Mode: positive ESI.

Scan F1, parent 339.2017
(87.044,442) = C4H7O2+
(89.060,1339) = C4H9O2+
(101.060,2888) = C5H9O2+
(113.060,1674) = C6H9O2+
(117.055,10000) = C5H9O3+
(133.086,922) = C6H13O3+
(173.096,482) = C12H13O+
(201.091,427)
(215.107,552)
(261.114,457)
(275.129,523)
(307.128,648)
(321.136,542)
(339.198,938) = C15H31O8+ (precursor)
-> Likely formula C15H30O8 ([M+H]+, ion C15H31O8+). (p = 0.95). tR 4.7 min.

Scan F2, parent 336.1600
(107.049,10000) = C7H7O+
(124.076,3394) = C7H10NO+
(230.118,5005) = C14H16NO2+
(244.097,159)
(276.123,234)
(300.193,209)
(301.140,224)
(304.119,298)
(304.154,212)
(318.135,174)
(318.169,322)
(318.205,166)
(318.250,234)
(319.156,289)
-> Composition C21H22NO3+; not identified further. (p = 1.00). tR 5.9 min.

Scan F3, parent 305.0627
(84.045,658) = C4H6NO+
(109.052,452)
(112.040,1680) = C5H6NO2+
(140.017,2446) = C6H6NOS+
(142.032,908) = C6H8NOS+
(144.066,1951) = C6H10NO3+
(156.066,801) = C7H10NO3+
(168.012,666) = C7H6NO2S+
(188.020,651) = C7H10NOS2+
(191.143,536)
(211.072,929) = C9H11N2O4+ loss of C2H6S2
(255.077,452)
(257.060,10000) = C10H13N2O4S+ loss of CH4S
(273.087,503)
-> Composition C11H17N2O4S2+; not identified further. (p = 0.91). tR 6.0 min.

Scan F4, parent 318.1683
(86.097,5243)
(89.060,9891) = C4H9O2+
(107.026,10000) = C4H8ClO+
(111.044,1723) = C6H7O2+
(115.039,2312) = C5H7O3+
(133.086,6441) = C6H13O3+
(151.052,5683) = C6H12ClO2+
(177.113,1532)
(188.071,4891)
(195.079,3482)
(205.099,3049) = C10H18ClO2+
(283.118,1359)
(301.141,7877) = C12H26ClO6+ loss of NH3
(318.171,7898) = C12H29ClNO6+ (precursor)
-> Composition C12H29ClNO6+; not identified further. (p = 0.92). tR 4.5 min.

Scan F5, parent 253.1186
(107.086,877) = C8H11+
(119.086,754) = C9H11+
(133.076,676) = C8H9N2+
(133.101,703) = C10H13+
(139.076,797) = C8H11O2+
(147.081,936) = C10H11O+
(170.154,1473)
(175.076,923) = C11H11O2+ loss of CH6N2O2
(179.083,681)
(193.086,720) = C11H13O3+ loss of CH4N2O
(193.101,923)
(212.176,2249)
(221.093,10000) = C11H13N2O3+ loss of CH4O
(253.119,1865) = C12H17N2O4+ (precursor)
-> Likely formula C12H16N2O4 ([M+H]+, ion C12H17N2O4+). (p = 0.95). tR 5.5 min.

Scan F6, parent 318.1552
(98.060,1366) = C5H8NO+
(101.060,9849) = C5H9O2+
(129.055,10000) = C6H9O3+
(130.086,3804) = C6H12NO2+
(152.071,881) = C8H10NO2+
(158.081,3557) = C7H12NO3+
(166.086,1129) = C9H12NO2+
(173.081,646) = C8H13O4+
(190.108,1958) = C8H16NO4+
(194.081,8530)
(226.108,7759) = C11H16NO4+ loss of C3H8O3
(254.102,2913) = C12H16NO5+ loss of C2H8O2
(258.134,2834) = C12H20NO5+ loss of C2H4O2
(286.129,1658) = C13H20NO6+ loss of CH4O
-> Composition C14H24NO7+; not identified further. Class: Carboxylic acids and derivatives. (p = 1.00). tR 5.4 min.

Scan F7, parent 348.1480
(111.026,482) = C6H7S+
(118.050,854) = C4H8NO3+
(119.086,414) = C9H11+
(130.050,430) = C5H8NO3+
(139.058,4209) = C8H11S+
(153.074,10000) = C9H13S+
(181.068,449) = C10H13OS+
(199.079,430) = C10H15O2S+
(213.095,1387) = C11H17O2S+
(231.105,326)
(298.110,418) = C14H20NO4S+ loss of CH6O2
(316.120,566)
(330.136,438) = C15H24NO5S+ loss of H2O
(348.146,1089) = C15H26NO6S+ (precursor)
-> Ion formula probably C15H26NO6S+. (p = 0.81). tR 5.2 min.

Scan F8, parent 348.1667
(109.065,2220) = C7H9O+
(117.055,2247) = C5H9O3+
(137.060,7319) = C8H9O2+
(203.071,1654) = C12H11O3+
(205.086,2397) = C12H13O3+
(221.081,2827) = C12H13O4+
(231.104,1981)
(235.097,1686) = C13H15O4+
(237.113,1881) = C13H17O4+
(239.092,4771) = C12H15O5+
(253.107,2368) = C13H17O5+ loss of C2H9NO3
(255.087,6914) = C12H15O6+ loss of C3H11NO2
(281.103,10000) = C14H17O6+ loss of CH9NO2
(299.113,7285) = C14H19O7+ loss of CH7NO
-> Likely formula C15H22O8 ([M+NH4]+, ion C15H26NO8+). (p = 0.96). tR 5.7 min.

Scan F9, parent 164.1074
(91.054,196)
(93.070,857) = C7H9+ loss of C3H5NO
(105.070,1234) = C8H9+ loss of C2H5NO
(109.065,108)
(119.049,5947) = C8H7O+ loss of C2H7N
(122.060,113)
(122.097,445) = C8H12N+ loss of C2H2O
(136.076,197)
(164.107,10000) = C10H14NO+ (precursor)
-> Composition C10H14NO+; not identified further. (p = 1.00). tR 5.9 min.

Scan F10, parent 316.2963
(98.060,505) = C5H8NO+
(99.044,781) = C5H7O2+
(99.081,411) = C6H11O+
(100.076,542) = C5H10NO+
(128.071,685) = C6H10NO2+
(130.086,1246) = C6H12NO2+
(159.092,1043)
(170.060,1306)
(210.186,2988)
(228.196,10000) = C13H26NO2+ loss of C4H12N2
(245.223,1528) = C13H29N2O2+ loss of C4H9N
(299.140,647)
(299.269,4365) = C17H35N2O2+ loss of NH3
(316.296,7275) = C17H38N3O2+ (precursor)
-> Likely formula C17H37N3O2 ([M+H]+, ion C17H38N3O2+). (p = 0.98). tR 4.8 min.

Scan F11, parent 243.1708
(81.070,1157) = C6H9+
(84.045,1648) = C4H6NO+
(107.086,1131) = C8H11+
(109.101,2267) = C8H13+
(116.071,978) = C5H10NO2+
(123.117,904) = C9H15+
(133.101,4084) = C10H13+
(151.112,4756) = C10H15O+ loss of C2H8N2O2
(165.091,1417) = C10H13O2+ loss of C2H10N2O
(168.139,10000) = C10H18NO+ loss of C2H5NO2
(183.102,999) = C10H15O3+ loss of C2H8N2
(183.138,1036) = C11H19O2+ loss of CH4N2O
(200.165,7651) = C11H22NO2+ loss of HNCO
(243.171,6450) = C12H23N2O3+ (precursor)
-> Ion formula probably C12H23N2O3+. (p = 0.72). tR 5.8 min.

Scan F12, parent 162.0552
(79.055,573) = C6H7+ loss of C3HNO2
(92.026,122)
(105.034,267) = C7H5O+ loss of C2H3NO
(106.065,3032) = C7H8N+ loss of C2O2
(116.050,121)
(118.065,87)
(119.037,278)
(133.052,250)
(134.060,2357) = C8H8NO+ loss of CO
(137.047,1432) = C7H7NO2+•
(144.044,102)
(144.081,145)
(147.032,186)
(162.055,10000) = C9H8NO2+ (precursor)
-> Composition C9H8NO2+; not identified further. (p = 1.00). tR 5.4 min.
Chance of each structure for C9H7NO2 [M+H]+: 0.41 1-Methylisatin, CN1C(=O)C(=O)c2ccccc21; 0.03 Cn1c2occc2c2ccoc21; 0.56 not listed

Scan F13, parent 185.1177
(79.055,1732) = C6H7+
(93.070,1276) = C7H9+ loss of C3H8O3
(97.065,3201) = C6H9O+ loss of C4H8O2
(107.086,10000) = C8H11+ loss of C2H6O3
(109.065,3035) = C7H9O+ loss of C3H8O2
(111.044,1223) = C6H7O2+ loss of C4H10O
(121.101,3711) = C9H13+ loss of CH2O2 + H2O
(125.060,1438) = C7H9O2+ loss of C3H8O
(125.096,1410) = C8H13O+ loss of C2H4O2
(139.112,1222) = C9H15O+ loss of CH2O2
(149.096,5835) = C10H13O+ loss of 2 H2O
(153.091,1168)
(167.107,5371) = C10H15O2+ loss of H2O
(171.065,1896)
-> Level 3: related to the [M+H]+ ion of Loliolide, CC1(C)CC(O)CC2(C)OC(=O)C=C12, with -C (-12.0000 Da). Likely C10H16O3, observed as [M+H]+. Treat the relationship as a lead only. tR 4.6 min.

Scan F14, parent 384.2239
(101.060,6074) = C5H9O2+
(117.055,10000) = C5H9O3+
(161.081,1199) = C7H13O4+
(249.134,311)
(384.222,122) = C16H34NO9+ (precursor)
-> Likely formula C16H30O9 ([M+NH4]+, ion C16H34NO9+). (p = 0.94). tR 5.8 min.
Chance of each structure for C16H30O9 [M+NH4]+: 0.10 CCOC(=O)CCOCCOCCOCCOCCOCC(=O)OC; 0.05 COC(=O)COCCOCCOCCOCCOCCOCC(C)=O (in silico); 0.85 not listed

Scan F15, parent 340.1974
(87.044,618) = C4H7O2+
(89.060,884) = C4H9O2+
(100.112,1567)
(117.055,5234) = C5H9O3+
(127.076,10000) = C7H11O2+
(161.081,463) = C7H13O4+
(163.133,676) = C8H19O3+
(182.154,737) = C11H20NO+
(209.166,572)
(210.149,993) = C12H20NO2+
(213.178,589)
(227.176,777)
(276.728,752)
(323.156,656)
-> Likely formula C14H26O8 ([M+NH4]+, ion C14H30NO8+). (p = 0.91). tR 5.4 min.

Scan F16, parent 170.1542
(82.065,508) = C5H8N+ loss of C5H12O
(93.070,755) = C7H9+ loss of C3H11NO
(96.081,576) = C6H10N+ loss of C4H10O
(109.101,1005) = C8H13+ loss of C2H7NO
(110.060,761)
(110.068,444)
(110.097,936) = C7H12N+ loss of C3H8O
(111.044,439)
(124.112,551) = C8H14N+ loss of C2H6O
(128.071,863)
(138.092,484)
(138.994,791)
(152.144,10000) = C10H18N+ loss of H2O
(170.154,3867) = C10H20NO+ (precursor)
-> Composition C10H20NO+; not identified further. (p = 0.98). tR 5.5 min.

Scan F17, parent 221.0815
(87.081,870)
(91.054,7734) = C7H7+
(105.070,7881) = C8H9+
(115.054,1117) = C9H7+
(119.049,2766) = C8H7O+
(123.081,455) = C8H11O+ loss of C4H2O3
(133.065,10000) = C9H9O+ loss of C3H4O3
(147.044,386)
(151.076,464) = C9H11O2+ loss of C3H2O2
(161.060,7354) = C10H9O2+ loss of C2H4O2
(165.091,1125) = C10H13O2+ loss of C2O2
(189.055,3591) = C11H9O3+ loss of CH4O
(193.086,4685) = C11H13O3+ loss of CO
(221.081,4294) = C12H13O4+ (precursor)
-> Composition C12H13O4+; not identified further. (p = 1.00). tR 5.5 min.

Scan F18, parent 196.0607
(92.050,184)
(112.039,106)
(122.024,119)
(140.034,10000) = C6H6NO3+ loss of C3H4O
(154.050,458) = C7H8NO3+ loss of C2H2O
(182.045,5967) = C8H8NO4+ loss of CH2
(196.061,3975) = C9H10NO4+ (precursor)
-> Likely formula C9H9NO4 ([M+H]+, ion C9H10NO4+). (p = 0.99). tR 4.6 min.
Chance of each structure for C9H9NO4 [M+H]+: 0.37 COC(=O)c1cccc(C(=O)OC)n1; 0.63 not listed

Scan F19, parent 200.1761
(81.070,708) = C6H9+
(95.061,252)
(97.101,132)
(98.071,239)
(123.117,129)
(140.144,3796) = C9H18N+ loss of CH4N2O
(165.139,426) = C10H17N2+ loss of H2O + NH3
(182.166,10000) = C10H20N3+ loss of H2O
(200.176,1938) = C10H22N3O+ (precursor)
-> Composition C10H22N3O+; not identified further. (p = 1.00). tR 5.5 min.

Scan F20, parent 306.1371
(79.055,939) = C6H7+
(107.086,10000) = C8H11+
(122.027,3950) = C3H8NO2S+
(125.096,720) = C8H13O+
(135.081,865) = C9H11O+
(137.060,835) = C8H9O2+
(139.058,612) = C8H11S+
(153.091,1449) = C9H13O2+
(157.068,758) = C8H13OS+
(171.102,3853) = C9H15O3+
(185.063,2983) = C9H13O2S+
(185.117,2705) = C10H17O3+
(217.090,2891) = C10H17O3S+ loss of C3H7NO2
(306.136,1666) = C13H24NO5S+ (precursor)
-> Composition C13H24NO5S+; not identified further. (p = 0.97). tR 4.2 min.

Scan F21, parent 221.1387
(83.049,550) = C5H7O+
(87.044,257)
(89.060,1070) = C4H9O2+
(101.060,5483) = C5H9O2+
(105.070,147)
(115.076,10000) = C6H11O2+
(127.076,148)
(133.065,203)
(145.086,307)
(161.060,184)
(161.097,232)
(175.076,148)
(175.112,160)
(189.112,414) = C9H17O4+ loss of CH4O
-> Likely formula C10H20O5 ([M+H]+, ion C10H21O5+). (p = 0.95). tR 4.6 min.

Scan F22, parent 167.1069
(79.055,1261) = C6H7+ loss of C4H8O2
(81.070,895) = C6H9+ loss of C4H6O2
(84.960,1788)
(93.070,1526) = C7H9+ loss of C3H6O2
(105.070,1099) = C8H9+ loss of C2H6O2
(107.086,10000) = C8H11+ loss of C2H4O2
(109.065,2404) = C7H9O+ loss of C3H6O
(111.021,6406)
(121.101,3088) = C9H13+ loss of CH2O2
(125.060,723) = C7H9O2+ loss of C3H6
(131.086,620) = C10H11+ loss of 2 H2O
(139.052,812)
(149.096,4998) = C10H13O+ loss of H2O
(167.107,3059) = C10H15O2+ (precursor)
-> Composition C10H15O2+; not identified further. Possibly formed in the source. (p = 1.00). tR 4.6 min.

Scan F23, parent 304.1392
(87.044,1302) = C4H7O2+
(98.060,1093) = C5H8NO+
(115.039,10000) = C5H7O3+
(130.086,4019) = C6H12NO2+
(138.055,1044) = C7H8NO2+
(152.071,587) = C8H10NO2+
(158.082,3760) = C7H12NO3+
(173.081,790) = C8H13O4+
(180.066,3408)
(190.108,890) = C8H16NO4+
(198.076,668) = C9H12NO4+
(212.092,2367) = C10H14NO4+ loss of C3H8O3
(244.118,3596) = C11H18NO5+ loss of C2H4O2
(272.113,2106) = C12H18NO6+ loss of CH4O
-> Likely formula C13H21NO7 ([M+H]+, ion C13H22NO7+). (p = 0.98). tR 4.9 min.

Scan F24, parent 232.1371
(81.070,232)
(93.070,539) = C7H9+
(95.086,341)
(107.086,382)
(113.042,1115) = C6H9S+
(115.058,587) = C6H11S+
(116.071,153)
(127.058,825) = C7H11S+
(134.081,244)
(135.117,1306) = C10H15+ loss of CH7NO2S
(169.105,10000) = C10H17S+ loss of CH5NO2
(187.115,586) = C10H19OS+ loss of CH3NO
(214.144,153)
(215.110,3174) = C11H19O2S+ loss of NH3
-> Composition C11H22NO2S+; not identified further. (p = 0.99). tR 5.1 min.

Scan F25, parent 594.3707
(84.081,1304)
(86.097,2013)
(87.044,1508) = C4H7O2+
(89.060,10000) = C4H9O2+
(101.060,1111) = C5H9O2+
(110.072,712)
(116.071,867)
(120.081,739)
(129.103,1241)
(133.086,8301) = C6H13O3+
(136.076,692)
(145.086,887) = C7H13O3+
(177.113,2078) = C8H17O4+
(577.342,953) = C25H53O14+ loss of NH3
-> Composition C25H56NO14+; not identified further. (p = 0.99). tR 4.2 min.

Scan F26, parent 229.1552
(81.070,170)
(93.070,156)
(95.086,300)
(109.101,364)
(119.086,152)
(136.112,234)
(137.060,169)
(137.096,216)
(151.076,148)
(154.123,223)
(169.086,210)
(179.118,1714) = C10H15N2O+ loss of CH6O2
(197.129,10000) = C10H17N2O2+ loss of CH4O
(229.155,1997) = C11H21N2O3+ (precursor)
-> Likely formula C11H20N2O3 ([M+H]+, ion C11H21N2O3+). (p = 0.99). tR 5.7 min.
Chance of each structure for C11H20N2O3 [M+H]+: 0.46 Desthiobiotin methyl ester, COC(=O)CCCCCC1NC(=O)NC1C; 0.54 not listed

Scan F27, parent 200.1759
(81.070,112) = C6H9+
(85.076,597) = C4H9N2+
(105.070,395) = C8H9+ loss of C2H13N3O
(112.087,119) = C5H10N3+ loss of C5H12O
(138.128,150) = C9H16N+ loss of CH6N2O
(140.071,157)
(140.143,1324) = C9H18N+ loss of CH4N2O
(141.127,194) = C9H17O+ loss of CH5N3
(153.139,256) = C9H17N2+ loss of CH5NO
(155.155,89) = C9H19N2+ loss of CH3NO
(165.139,224) = C10H17N2+ loss of H2O + NH3
(168.102,137)
(182.165,1085) = C10H20N3+ loss of H2O
(200.176,10000) = C10H22N3O+ (precursor)
-> Composition C10H22N3O+; not identified further. (p = 0.99). tR 4.2 min.

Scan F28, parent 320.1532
(79.055,1339) = C6H7+
(99.081,1393) = C6H11O+
(107.086,10000) = C8H11+
(111.044,2742) = C6H7O2+
(119.016,2517) = C4H7O2S+
(135.081,1747) = C9H11O+
(136.043,6030) = C4H10NO2S+
(153.091,1356) = C9H13O2+
(157.068,1519) = C8H13OS+
(171.102,3789) = C9H15O3+
(185.064,5718) = C9H13O2S+
(185.118,2332) = C10H17O3+
(217.090,5811) = C10H17O3S+
(320.153,4900) = C14H26NO5S+ (precursor)
-> Likely formula C14H25NO5S ([M+H]+, ion C14H26NO5S+). (p = 0.86). tR 4.9 min.

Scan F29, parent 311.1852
(83.049,439) = C5H7O+
(89.060,921)
(115.076,1135) = C6H11O2+
(116.079,443)
(127.076,506) = C7H11O2+
(149.096,541) = C10H13O+
(173.096,428)
(219.139,634) = C14H19O2+ loss of C3H8O3
(233.117,571) = C14H17O3+ loss of C3H10O2
(247.114,444)
(261.149,424) = C16H21O3+ loss of CH6O2
(293.141,529)
(293.175,10000) = C17H25O4+ loss of H2O
(311.186,1586) = C17H27O5+ (precursor)
-> Ion formula probably C17H27O5+. (p = 0.79). tR 5.2 min.

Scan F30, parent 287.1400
(163.076,634) = C10H11O2+
(183.104,825)
(198.092,935) = C13H12NO+ loss of C3H7NO2
(198.128,3596) = C14H16N+ loss of C2H3NO3
(211.100,701)
(224.108,2576) = C15H14NO+ loss of CH5NO2
(226.123,1658) = C15H16NO+ loss of CH3NO2
(241.134,844) = C15H17N2O+ loss of CH2O2
(242.118,1719) = C15H16NO2+ loss of CH3NO
(243.150,1724) = C15H19N2O+ loss of CO2
(252.102,2408) = C16H14NO2+ loss of H2O + NH3
(269.129,848) = C16H17N2O2+ loss of H2O
(270.113,10000) = C16H16NO3+ loss of NH3
(287.139,5156) = C16H19N2O3+ (precursor)
-> Likely formula C16H18N2O3 ([M+H]+, ion C16H19N2O3+). (p = 0.91). tR 4.2 min.

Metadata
Source given for the study: environmental samples
MS platform: Q Exactive
Preparation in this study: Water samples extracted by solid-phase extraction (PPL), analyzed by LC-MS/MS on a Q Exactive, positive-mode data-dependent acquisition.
Setting: coral reef, Moorea
Extract: solid-phase extraction (PPL)
Material: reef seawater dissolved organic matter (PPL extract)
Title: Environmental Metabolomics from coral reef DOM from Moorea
